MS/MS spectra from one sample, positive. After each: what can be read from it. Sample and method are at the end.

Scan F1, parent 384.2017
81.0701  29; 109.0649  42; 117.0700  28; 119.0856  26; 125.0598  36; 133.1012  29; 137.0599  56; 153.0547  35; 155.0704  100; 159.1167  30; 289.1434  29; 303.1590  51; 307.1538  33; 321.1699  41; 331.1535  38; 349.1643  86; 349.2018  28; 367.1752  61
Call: Likely formula C19H26O7 ([M+NH4]+, ion C19H30NO7+). Estimated probability 0.99. It comes off at 403 s.
Peaks:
  81.0701 C6H9+
  109.0649 C7H9O+
  117.0700 C9H9+
  119.0856 C9H11+
  125.0598 C7H9O2+
  133.1012 C10H13+
  137.0599 C8H9O2+
  153.0547 C8H9O3+
  155.0704 C8H11O3+
  159.1167 C12H15+
  289.1434 C17H21O4+
  303.1590 C18H23O4+
  307.1538 C17H23O5+
  321.1699 C18H25O5+
  331.1535 C19H23O5+
  349.1643 C19H25O6+
  367.1752 C19H27O7+

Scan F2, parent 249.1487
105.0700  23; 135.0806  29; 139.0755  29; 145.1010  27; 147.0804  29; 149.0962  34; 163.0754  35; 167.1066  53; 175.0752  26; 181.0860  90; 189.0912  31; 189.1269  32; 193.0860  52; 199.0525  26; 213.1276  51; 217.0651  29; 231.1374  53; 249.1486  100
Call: The ion is C15H21O3+. Estimated probability 1.00. It comes off at 403 s.
Peaks:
  105.0700 C8H9+
  135.0806 C9H11O+
  139.0755 C8H11O2+
  145.1010 C11H13+
  147.0804 C10H11O+
  149.0962 C10H13O+
  163.0754 C10H11O2+
  167.1066 C10H15O2+
  175.0752 C11H11O2+
  181.0860 C10H13O3+
  189.0912 C12H13O2+
  189.1269 C13H17O+
  193.0860 C11H13O3+
  213.1276 C15H17O+
  231.1374 C15H19O2+
  249.1486 precursor

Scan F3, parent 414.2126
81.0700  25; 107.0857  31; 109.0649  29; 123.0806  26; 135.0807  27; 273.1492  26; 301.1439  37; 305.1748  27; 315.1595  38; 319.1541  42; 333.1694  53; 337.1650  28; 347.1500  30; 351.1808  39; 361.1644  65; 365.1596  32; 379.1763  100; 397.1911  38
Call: Likely formula C20H28O8 ([M+NH4]+, ion C20H32NO8+). Estimated probability 0.96. It comes off at 404 s.
Peaks:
  81.0700 C6H9+
  107.0857 C8H11+
  109.0649 C7H9O+
  123.0806 C8H11O+
  135.0807 C9H11O+
  273.1492 C17H21O3+
  301.1439 C18H21O4+
  305.1748 C18H25O4+
  315.1595 C19H23O4+
  319.1541 C18H23O5+
  333.1694 C19H25O5+
  337.1650 C18H25O6+
  347.1500 C19H23O6+
  351.1808 C19H27O6+
  361.1644 C20H25O6+
  365.1596 C19H25O7+
  379.1763 C20H27O7+

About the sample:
Source given for the study: Ocean Environmental Samples
MS platform: Q Exactive
Study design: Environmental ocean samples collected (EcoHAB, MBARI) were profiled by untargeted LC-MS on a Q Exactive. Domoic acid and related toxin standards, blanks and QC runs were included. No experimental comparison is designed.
Sample metadata: method: Q Exactive
Dataset: 220420 EcoHABMBARI0421 EnvMetabOrbi
Keywords: Ocean
Accession: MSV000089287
